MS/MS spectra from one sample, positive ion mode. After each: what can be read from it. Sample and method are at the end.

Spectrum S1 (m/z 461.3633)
57.0704 [17] [C4H9+]
69.0703 [39] [C5H9+]
81.0702 [36] [C6H9+]
83.0858 [32] [C6H11+]
95.0857 [38] [C7H11+]
97.1014 [22] [C7H13+]
109.1016 [26] [C8H13+]
111.1172 [13] [C8H15+]
123.1173 [20] [C9H15+]
139.0760 [24] [C8H11O2+]
165.0915 [100] [C10H13O2+]
177.0916 [13] [C11H13O2+]
205.1230 [14] [C13H17O2+]
444.3593 [13] [C29H48O3+•]
Interpretation: The ion is C29H49O4+. Likely class: Prenol lipids. tR 357 s.

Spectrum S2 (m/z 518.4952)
81.0702 [5] [C6H9+]
82.0654 [12] [C5H8N+]
95.0857 [5] [C7H11+]
121.1017 [4]
224.2377 [9] [C15H30N+]
236.2378 [89] [C16H30N+]
237.2412 [15]
252.2690 [10] [C17H34N+]
254.2483 [10] [C16H32NO+]
262.2535 [6] [C18H32N+]
264.2691 [100] [C18H34N+]
265.2725 [19]
282.2796 [11] [C18H36NO+]
518.4955 [3] [C34H64NO2+ (precursor)]
Interpretation: Fragments are those of a ceramide. Mass fits Cer 34:2;O2, C34H65NO3, as [M+H-H2O]+. tR 410 s.

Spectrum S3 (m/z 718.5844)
57.0704 [10] [C4H9+]
59.0497 [14] [C3H7O+]
60.0449 [100] [C2H6NO+]
95.0857 [12] [C7H11+]
256.2638 [18] [C16H34NO+]
264.2689 [43] [C18H34N+]
265.2530 [11] [C18H33O+]
282.2795 [53] [C18H36NO+]
283.2829 [10]
300.2901 [37] [C18H38NO2+]
318.3007 [13] [C18H40NO3+]
538.5218 [50] [C34H68NO3+]
539.5251 [21]
556.5306 [16] [C34H70NO4+]
Interpretation: Ion C40H80NO9+, likely [M+H]+ of C40H79NO9; structure open. Likely class: Fatty Acyls. tR 383 s.

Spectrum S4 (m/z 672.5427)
59.0497 [9] [C3H7O+]
82.0654 [5] [C5H8N+]
95.0858 [3]
224.2376 [8] [C15H30N+]
236.2378 [100] [C16H30N+]
237.2411 [18]
252.2691 [6] [C17H34N+]
254.2482 [8] [C16H32NO+]
264.2691 [67] [C18H34N+]
265.2724 [13]
282.2797 [6] [C18H36NO+]
474.4677 [4] [C32H60NO+]
492.4785 [8] [C32H62NO2+]
493.4818 [3]
Interpretation: HexCer 32:1;O2, C38H73NO8, [M+H]+; hexosylceramide by its class-specific fragments. tR 372 s.

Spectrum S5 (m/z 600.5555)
57.0704 [16] [C4H9+]
60.0449 [100] [C2H6NO+]
71.0860 [13] [C5H11+]
81.0701 [20] [C6H9+]
93.0702 [13] [C7H9+]
95.0857 [18] [C7H11+]
264.2691 [48] [C18H34N+]
265.2525 [14] [C18H33O+]
282.2797 [49] [C18H36NO+]
300.2903 [45] [C18H38NO2+]
318.3009 [20] [C18H40NO3+]
564.5359 [44] [C36H70NO3+ (2 H2O lost)]
565.5399 [23]
582.5448 [13] [C36H72NO4+ (H2O lost)]
Interpretation: The ion is C36H74NO5+. tR 376 s.

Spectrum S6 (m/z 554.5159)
56.0501 [6] [C3H6N+]
60.0449 [26] [C2H6NO+]
81.0701 [7] [C6H9+]
82.0654 [10] [C5H8N+]
95.0858 [8] [C7H11+]
250.2534 [78] [C17H32N+]
251.2569 [15]
252.2692 [24] [C17H34N+]
264.2691 [100] [C18H34N+]
265.2725 [19]
268.2641 [10] [C17H34NO+]
280.2641 [13] [C18H34NO+]
282.2797 [14] [C18H36NO+]
518.4955 [6] [C34H64NO2+ (2 H2O lost)]
Interpretation: The ion is C34H68NO4+. tR 389 s.

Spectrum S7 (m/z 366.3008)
67.0547 [31] [C5H7+]
69.0703 [26] [C5H9+]
70.0656 [43] [C4H8N+]
81.0701 [45] [C6H9+]
95.0857 [45] [C7H11+]
107.0858 [26] [C8H11+]
109.1016 [34] [C8H13+]
121.1016 [27] [C9H13+]
126.1283 [35] [C8H16N+]
179.1437 [26] [C12H19O+]
266.2121 [33] [C16H28NO2+]
331.2639 [37] [C22H35O2+ (H2O + NH3 lost)]
349.2745 [80] [C22H37O3+ (NH3 lost)]
366.3011 [100] [C22H40NO3+ (precursor)]
Interpretation: The ion is C22H40NO3+. tR 349 s.

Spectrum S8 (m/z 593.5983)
82.0654 [3]
124.0762 [3]
180.1025 [39]
181.1058 [4]
264.2691 [33] [C18H34N+]
265.2725 [23]
282.2796 [5] [C18H36NO+]
303.1709 [16]
304.1742 [3]
309.3270 [30] [C20H41N2+]
310.3111 [100] [C20H40NO+]
311.3144 [21]
327.3376 [21] [C20H43N2O+]
328.3409 [5]
Interpretation: Ion C38H77N2O2+, likely [M+H]+ of C38H76N2O2; structure open. tR 391 s.
Chance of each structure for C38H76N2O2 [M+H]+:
CCCCCCCCCCCCCCCCCC(=O)NCCNC(=O)CCCCCCCCCCCCCCCCC: 0.41
N-(2-aminoethyl)-N-octadecanoyloctadecanamide, CCCCCCCCCCCCCCCCCC(=O)N(CCN)C(=O)CCCCCCCCCCCCCCCCC: 0.12
none of these: 0.47

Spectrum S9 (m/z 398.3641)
57.0704 [5]
60.0450 [4]
60.0813 [6]
69.0703 [5]
71.0859 [4]
81.0702 [5] [C6H9+]
85.0287 [48]
86.0967 [100] [C5H12N+]
87.1000 [5]
95.0857 [6] [C7H11+]
103.0393 [12]
132.1026 [60] [C6H14NO2+]
165.0916 [5]
280.3004 [9]
Interpretation: Level 3: C24H47NO3 | [M+H]+ | CCCCCCCCCCCCCCCCCC(=O)NC(CC(C)C)C(=O)O or isomer Chain isomers are possible. tR 355 s.

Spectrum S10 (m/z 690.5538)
57.0341 [12] [C3H5O+]
57.0704 [12] [C4H9+]
59.0497 [47] [C3H7O+]
60.0449 [100] [C2H6NO+]
95.0857 [12] [C7H11+]
117.0915 [12] [C6H13O2+]
228.2326 [18] [C14H30NO+]
264.2690 [40] [C18H34N+]
282.2797 [53] [C18H36NO+]
300.2904 [39] [C18H38NO2+]
318.3012 [13] [C18H40NO3+]
510.4904 [73] [C32H64NO3+]
511.4939 [28]
528.5013 [28] [C32H66NO4+]
Interpretation: Ion C38H76NO9+, likely [M+H]+ of C38H75NO9; structure open. Likely class: Fatty Acyls. tR 363 s.

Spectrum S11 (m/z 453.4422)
169.1704 [35] [C10H21N2+]
170.1544 [100] [C10H20NO+]
187.1812 [26] [C10H23N2O+]
197.2021 [16] [C12H25N2+]
198.1862 [62] [C12H24NO+]
215.2124 [20] [C12H27N2O+]
281.2957 [19] [C18H37N2+]
282.2796 [55] [C18H36NO+]
283.2828 [11]
309.3270 [27] [C20H41N2+]
310.3109 [79] [C20H40NO+]
311.3149 [17]
327.3372 [20] [C20H43N2O+]
453.4409 [11] [C28H57N2O2+ (precursor)]
Interpretation: Ion C28H57N2O2+, likely [M+H]+ of C28H56N2O2; structure open. tR 380 s.
Chance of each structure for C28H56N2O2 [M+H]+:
N-[2-(octanoylamino)ethyl]octadecanamide, CCCCCCCCCCCCCCCCCC(=O)NCCNC(=O)CCCCCCC: 0.48
CCCCCCCCCCCCCCCC(=O)NCCNC(=O)CCCCCCCCC (in silico): 0.03
none of these: 0.49

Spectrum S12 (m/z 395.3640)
70.0656 [12] [C4H8N+]
81.0702 [19] [C6H9+]
83.0858 [11] [C6H11+]
86.0967 [11] [C5H12N+]
95.0858 [20] [C7H11+]
109.1016 [12] [C8H13+]
168.1751 [11] [C11H22N+]
236.2013 [17] [C15H26NO+]
253.2280 [12] [C15H29N2O+]
360.3268 [20] [C24H42NO+ (H2O + NH3 lost)]
361.3107 [21]
377.3535 [65] [C24H45N2O+ (H2O lost)]
378.3573 [17]
395.3641 [100] [C24H47N2O2+ (precursor)]
Interpretation: The ion is C24H47N2O2+. tR 367 s.

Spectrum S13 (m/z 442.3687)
58.0293 [9] [C2H4NO+]
67.0547 [7] [C5H7+]
70.0655 [12] [C4H8N+]
81.0702 [4]
84.0810 [100] [C5H10N+]
85.0844 [5]
86.0603 [11] [C4H8NO+]
95.0857 [5] [C7H11+]
112.1124 [9] [C7H14N+]
133.1018 [4]
147.1174 [3]
384.3268 [16] [C26H42NO+ (C3H6O lost)]
385.3300 [5]
442.3687 [24] [C29H48NO2+ (precursor)]
Interpretation: Ion C29H48NO2+, likely [M+H]+ of C29H47NO2; structure open. tR 397 s.
Chance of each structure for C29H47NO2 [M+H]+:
COC1CCC2(C)C(CCC3C4CCC5(CC(C)=C4CC32)OC2CC(C)CNC2C5C)C1: 0.15
CC(CC1CCCCN(C)C1=O)C1CCC2C3CC=C4CC(O)CCC4(C)C3CCC12C: 0.10
CCN1CCCC(CC(C)C2CCC3C4CC=C5CC(O)CCC5(C)C4CCC23C)C1=O: 0.06
CC1=C2CC3C(CCC4CC(C)CCC43C)C2CCC2(C1)OC1CC(C)CN(O)C1C2C: 0.04
CC(=O)OC1CCC2(C)C(=CCC3C2CCC2(C)C(C(C)C4CCC(C)CN4)CCC32)C1 (in silico): 0.03
none of these: 0.62

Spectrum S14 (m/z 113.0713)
54.0344 [11] [C3H4N+ (C2H5NO lost)]
58.0657 [12] [C3H8N+ (C2HNO lost)]
68.0499 [9] [C4H6N+ (CH3NO lost)]
70.0655 [22] [C4H8N+ (HNCO lost)]
71.0608 [8] [C3H7N2+ (C2H2O lost)]
72.0448 [7] [C3H6NO+ (C2H3N lost)]
72.0812 [19]
83.0606 [100] [C4H7N2+ (CH2O lost)]
83.0858 [9]
86.0715 [7]
95.0604 [7] [C5H7N2+ (H2O lost)]
96.0445 [17] [C5H6NO+ (NH3 lost)]
96.0810 [10]
113.0713 [24] [C5H9N2O+ (precursor)]
Interpretation: The ion is C5H9N2O+. tR 351 s.

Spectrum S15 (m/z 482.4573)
81.0702 [3]
82.0654 [10] [C5H8N+]
95.0857 [5] [C7H11+]
208.2066 [8] [C14H26N+]
224.2377 [9] [C15H30N+]
236.2377 [100] [C16H30N+]
237.2413 [18]
252.2690 [9] [C17H34N+]
254.2482 [11] [C16H32NO+]
264.2690 [92] [C18H34N+]
265.2726 [19]
282.2796 [9] [C18H36NO+]
464.4476 [8] [C30H58NO2+ (H2O lost)]
465.4510 [4]
Interpretation: Lipid: Cer 30:1;O2 (C30H59NO3, [M+H]+). tR 382 s.

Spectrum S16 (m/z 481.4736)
197.2021 [5] [C12H25N2+]
198.1862 [20] [C12H24NO+]
215.2120 [5] [C12H27N2O+]
225.2330 [32] [C14H29N2+]
226.2171 [100] [C14H28NO+]
227.2206 [14]
243.2436 [20] [C14H31N2O+]
281.2957 [30] [C18H37N2+]
282.2797 [95] [C18H36NO+]
283.2832 [20]
299.3064 [19] [C18H39N2O+]
309.3274 [5] [C20H41N2+]
310.3110 [18] [C20H40NO+]
481.4737 [11] [C30H61N2O2+ (precursor)]
Interpretation: Ion C30H61N2O2+, likely [M+H]+ of C30H60N2O2; structure open. tR 410 s.
Chance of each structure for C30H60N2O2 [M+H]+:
CCCCCCCCCCCCCCCC(=O)NCCNC(=O)CCCCCCCCCCC (in silico): 0.18
none of these: 0.82

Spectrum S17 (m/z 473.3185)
57.0704 [10] [C4H9+]
81.0702 [1]
242.1539 [1]
249.0679 [28] [C13H14O3P+]
250.0710 [4]
258.1857 [7]
305.1305 [48] [C17H22O3P+]
306.1339 [9]
361.1933 [100] [C21H30O3P+]
362.1967 [24]
363.1994 [2]
417.2559 [32] [C25H38O3P+ (C4H8 lost)]
418.2593 [10]
473.3182 [6] [C29H46O3P+ (precursor)]
Interpretation: Ion C29H46O3P+, likely [M+H]+ of C29H45O3P; structure open. Likely class: Benzene and substituted derivatives. tR 357 s.
Chance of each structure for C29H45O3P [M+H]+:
CC(C)(C)c1ccc(OP(C)(=O)Oc2ccc(C(C)(C)C)cc2C(C)(C)C)c(C(C)(C)C)c1: 0.25
bis(2,4-ditert-butylphenyl) methyl phosphite, COP(Oc1ccc(C(C)(C)C)cc1C(C)(C)C)Oc1ccc(C(C)(C)C)cc1C(C)(C)C: 0.14
Cc1cc(C(C)(C)C)c(OP(O)Oc2ccc(C(C)(C)C)cc2C(C)(C)C)c(C(C)(C)C)c1: 0.11
none of these: 0.50

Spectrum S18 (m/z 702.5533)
59.0497 [5] [C3H7O+]
82.0654 [4]
95.0857 [4]
184.0741 [7]
238.2535 [20] [C16H32N+]
239.2568 [3]
250.2535 [100] [C17H32N+]
251.2569 [18]
252.2697 [3]
264.2691 [16] [C18H34N+]
268.2640 [7] [C17H34NO+]
504.4785 [12] [C33H62NO2+]
505.4821 [5]
522.4907 [5] [C33H64NO3+]
Interpretation: Lipid HexCer 33:1;O3 (C39H75NO9, [M+H]+); chains and positions are not fixed. tR 377 s.

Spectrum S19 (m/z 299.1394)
211.1237 [3] [C14H15N2+ (C3H4O3 lost)]
212.1317 [5] [C14H16N2+•]
225.1027 [5] [C14H13N2O+ (C3H6O2 lost)]
227.1185 [3] [C14H15N2O+ (C3H4O2 lost)]
239.1180 [5] [C15H15N2O+ (C2H4O2 lost)]
240.1262 [5] [C15H16N2O+•]
254.1180 [3] [C16H16NO2+ (CH3NO lost)]
255.1131 [13] [C15H15N2O2+ (C2H4O lost)]
257.1287 [4] [C15H17N2O2+ (C2H2O lost)]
271.1445 [17] [C16H19N2O2+ (CO lost)]
272.1482 [3]
273.1604 [3]
284.1158 [4] [C16H16N2O3+•]
299.1395 [100] [C17H19N2O3+ (precursor)]
Interpretation: Tentative composition C17H19N2O3+. tR 357 s.

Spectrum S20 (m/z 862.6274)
82.0653 [2] [C5H8N+]
85.0286 [1] [C4H5O2+]
95.0856 [1] [C7H11+]
252.2690 [9] [C17H34N+]
253.2724 [1]
256.2640 [2] [C16H34NO+]
264.2690 [100] [C18H34N+]
265.2724 [18]
282.2795 [9] [C18H36NO+]
283.2828 [2]
502.4987 [3] [C34H64NO+]
503.5027 [1]
520.5112 [12] [C34H66NO2+]
521.5145 [5]
Interpretation: C46H87NO13, seen as [M+H]+: Hex2Cer 18:1;O2/16:0. tR 387 s.

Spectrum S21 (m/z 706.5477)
60.0449 [100] [C2H6NO+]
86.0603 [11] [C4H8NO+]
244.2275 [11] [C14H30NO2+]
252.2690 [11] [C17H34N+]
264.2690 [52] [C18H34N+]
265.2532 [16] [C18H33O+]
265.2725 [10]
282.2797 [99] [C18H36NO+]
283.2830 [20]
300.2903 [29] [C18H38NO2+]
508.4748 [14] [C32H62NO3+]
526.4856 [78] [C32H64NO4+]
527.4888 [28]
544.4963 [19] [C32H66NO5+]
Interpretation: Ion C38H76NO10+, likely [M+H]+ of C38H75NO10; structure open. tR 359 s.

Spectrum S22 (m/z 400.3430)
57.0704 [5] [C4H9+]
60.0813 [12] [C3H10N+]
71.0859 [5] [C5H11+]
81.0702 [9] [C6H9+]
85.0287 [100] [C4H5O2+]
86.0320 [4]
95.0858 [9] [C7H11+]
109.1017 [5] [C8H13+]
121.1017 [5] [C9H13+]
135.1174 [12] [C10H15+]
163.1487 [4] [C12H19+]
275.2747 [8] [C20H35+]
341.2703 [5] [C20H37O4+ (C3H9N lost)]
400.3432 [34] [C23H46NO4+ (precursor)]
Interpretation: Fragments are those of a acylcarnitine. Mass fits CAR 16:0, C23H45NO4, as [M+H]+. tR 368 s.

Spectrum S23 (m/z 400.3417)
57.0705 [4]
60.0814 [12] [C3H10N+]
67.0547 [1]
69.0704 [1]
81.0702 [4]
85.0287 [100] [C4H5O2+]
86.0320 [5]
95.0856 [1]
97.1016 [1]
144.1028 [2]
187.1489 [1]
239.2374 [1]
341.2698 [4] [C20H37O4+ (C3H9N lost)]
400.3428 [35] [C23H46NO4+ (precursor)]
Interpretation: The ion is C23H46NO4+. Likely class: Fatty Acyls. tR 394 s.

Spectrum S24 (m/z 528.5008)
57.0704 [10] [C4H9+]
60.0449 [100] [C2H6NO+]
71.0859 [8] [C5H11+]
81.0702 [9] [C6H9+]
95.0857 [12] [C7H11+]
228.2326 [14] [C14H30NO+]
264.2691 [34] [C18H34N+]
265.2532 [8] [C18H33O+]
282.2797 [39] [C18H36NO+]
283.2830 [7]
300.2903 [28] [C18H38NO2+]
318.3008 [10] [C18H40NO3+]
510.4904 [45] [C32H64NO3+ (H2O lost)]
511.4939 [19]
Interpretation: Ion C32H66NO4+, likely [M+H]+ of C32H65NO4; structure open. Likely class: Sphingolipids. tR 393 s.

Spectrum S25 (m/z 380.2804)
57.0704 [20] [C4H9+]
67.0546 [18] [C5H7+]
72.0812 [37] [C4H10N+]
81.0702 [27] [C6H9+]
86.0967 [29] [C5H12N+]
89.0599 [29]
95.0857 [27] [C7H11+]
101.0599 [36] [C5H9O2+]
109.1017 [23] [C8H13+]
118.0866 [34] [C5H12NO2+]
309.2546 [30]
351.2650 [21]
362.2693 [20] [C22H36NO3+ (H2O lost)]
380.2802 [100] [C22H38NO4+ (precursor)]
Interpretation: The ion is C22H38NO4+. tR 353 s.

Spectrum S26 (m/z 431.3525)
57.0704 [29] [C4H9+]
69.0703 [14] [C5H9+]
71.0859 [23] [C5H11+]
85.1014 [14] [C6H13+]
151.0758 [28] [C9H11O2+]
165.0916 [38] [C10H13O2+]
166.0949 [12]
167.0708 [100] [C9H11O3+]
169.0266 [14]
179.1076 [15] [C11H15O2+]
205.1230 [72] [C13H17O2+]
206.1264 [27]
207.1027 [13] [C12H15O3+]
431.3528 [21] [C28H47O3+ (precursor)]
Interpretation: The ion is C28H47O3+. tR 400 s.
Chance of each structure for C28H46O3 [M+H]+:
CC(=CCC1=C(O)C(C)=C(C)C(=O)C1=O)CCCC(C)CCCC(C)CCCC(C)C: 0.12
CC1=C(C)C2=C(CCC(C)(CCCC(C)CCCC(C)CCCC(C)C)O2)C(=O)C1=O: 0.03
Cc1c(O)cc2c(c1C)OC(C)(CCCC(C)CCCC(C)CCCC(C)C)CC2=O: 0.03
none of these: 0.82

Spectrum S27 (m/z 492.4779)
56.0500 [3]
67.0547 [3]
81.0702 [3]
82.0654 [9] [C5H8N+]
95.0857 [4]
224.2377 [10] [C15H30N+]
236.2377 [100] [C16H30N+]
237.2411 [18]
250.2533 [4] [C17H32N+]
252.2690 [3]
254.2483 [10] [C16H32NO+]
264.2690 [35] [C18H34N+]
265.2725 [7]
282.2797 [4]
Interpretation: [M+H-H2O]+ of Cer 32:1;O2, C32H63NO3 (rule-based lipid annotation). tR 409 s.

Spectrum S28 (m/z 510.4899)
82.0654 [11] [C5H8N+]
95.0857 [9] [C7H11+]
104.1073 [8]
236.2377 [64] [C16H30N+]
237.2411 [15]
250.2534 [75] [C17H32N+]
251.2568 [14]
252.2693 [10] [C17H34N+]
254.2482 [10] [C16H32NO+]
264.2691 [100] [C18H34N+]
265.2724 [18]
268.2639 [7] [C17H34NO+]
282.2796 [14] [C18H36NO+]
492.4786 [8] [C32H62NO2+ (H2O lost)]
Interpretation: Fragments are those of a ceramide. Mass fits Cer 32:1;O2, C32H63NO3, as [M+H]+. tR 405 s.

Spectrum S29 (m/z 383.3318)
69.0703 [6] [C5H9+]
81.0702 [21] [C6H9+]
83.0858 [8] [C6H11+]
95.0857 [17] [C7H11+]
97.0650 [7] [C6H9O+]
109.1016 [9] [C8H13+]
121.1017 [6] [C9H13+]
135.1174 [12] [C10H15+]
149.1329 [7] [C11H17+]
161.0964 [9] [C11H13O+]
163.1483 [9] [C12H19+]
175.1124 [8] [C12H15O+]
247.2426 [16] [C18H31+]
383.3316 [100] [C27H43O+ (precursor)]
Interpretation: Ion C27H43O+, likely [M+H]+ of C27H42O; structure open. Likely class: Steroids and steroid derivatives. tR 395 s.
Chance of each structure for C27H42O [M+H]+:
3,5-cholestadien-7-one, CC(C)CCCC(C)C1CCC2C3C(=O)C=C4C=CCCC4(C)C3CCC12C: 0.20
CC(C)CCCC(C)C1CCC2C3=CC=C4CC(=O)CCC4(C)C3CCC21C: 0.18
none of these: 0.62

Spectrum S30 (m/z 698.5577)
56.0500 [3]
67.0546 [3]
81.0701 [4] [C6H9+]
82.0654 [4]
83.0858 [2]
95.0857 [3]
252.2690 [15] [C17H34N+]
253.2724 [2]
264.2690 [100] [C18H34N+]
265.2724 [20]
272.2588 [3]
282.2795 [5] [C18H36NO+]
518.4955 [7] [C34H64NO2+]
519.4988 [3]
Interpretation: HexCer 18:1;O2/16:1, C40H75NO8, [M+H]+; hexosylceramide by its class-specific fragments. tR 388 s.

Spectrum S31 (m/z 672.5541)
59.0497 [26] [C3H7O+]
60.0449 [25] [C2H6NO+]
83.0858 [16] [C6H11+]
97.1015 [17] [C7H13+]
106.0502 [75] [C3H8NO3+]
145.0614 [96] [C5H9N2O3+]
237.2218 [100] [C16H29O+]
238.2253 [18]
266.2484 [38] [C17H32NO+]
294.2434 [90] [C18H32NO2+]
295.2467 [19]
312.2539 [18] [C18H34NO3+]
381.2755 [30]
399.2858 [21] [C21H39N2O5+]
Interpretation: Ion C37H74N3O7+, likely [M+NH4]+ of C37H70N2O7; structure open. Likely class: Carboxylic acids and derivatives. tR 396 s.
Chance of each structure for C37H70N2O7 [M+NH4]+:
CCCCCCCCCCCCCCCC(=O)OC(CCCCCCCC)CCCCCCC(=O)NCC(=O)NC(CO)C(=O)O: 0.05
CC(C)CCCCCCCCCCCCC(=O)OC(CCCCCCCCCCC(C)C)CC(=O)NCC(=O)NC(CO)C(=O)O (in silico): 0.05
CCCCCCCCCCCCCCCC(=O)OC(CCCCCCCCCCCCC)CC(=O)NCC(=O)NC(CO)C(=O)O (in silico): 0.04
none of these: 0.86

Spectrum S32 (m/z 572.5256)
60.0449 [100] [C2H6NO+]
69.0703 [8] [C5H9+]
83.0857 [8] [C6H11+]
86.0602 [12] [C4H8NO+]
95.0857 [9] [C7H11+]
252.2690 [10] [C17H34N+]
264.2690 [42] [C18H34N+]
265.2530 [11] [C18H33O+]
265.2722 [8]
282.2796 [72] [C18H36NO+]
283.2830 [15]
300.2902 [21] [C18H38NO2+]
554.5151 [25] [C34H68NO4+ (H2O lost)]
555.5184 [11]
Interpretation: The ion is C34H70NO5+. tR 407 s.

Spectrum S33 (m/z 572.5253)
60.0450 [100] [C2H6NO+]
81.0702 [8] [C6H9+]
86.0603 [11] [C4H8NO+]
95.0857 [8] [C7H11+]
252.2691 [12] [C17H34N+]
264.2691 [47] [C18H34N+]
265.2530 [14] [C18H33O+]
265.2723 [9]
282.2797 [89] [C18H36NO+]
283.2831 [20]
300.2903 [26] [C18H38NO2+]
536.5060 [11] [C34H66NO3+ (2 H2O lost)]
554.5153 [39] [C34H68NO4+ (H2O lost)]
555.5186 [16]
Interpretation: The ion is C34H70NO5+. Likely class: Sphingolipids. tR 376 s.

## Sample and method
Source: Mus musculus
MS platform: Q-Exactive
Preparation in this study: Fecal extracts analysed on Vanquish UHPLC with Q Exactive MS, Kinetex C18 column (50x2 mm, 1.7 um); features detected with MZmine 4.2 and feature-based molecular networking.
Genotype: Apoe knockout
Material: feces
Data set: ApoEKO IHC mousegut
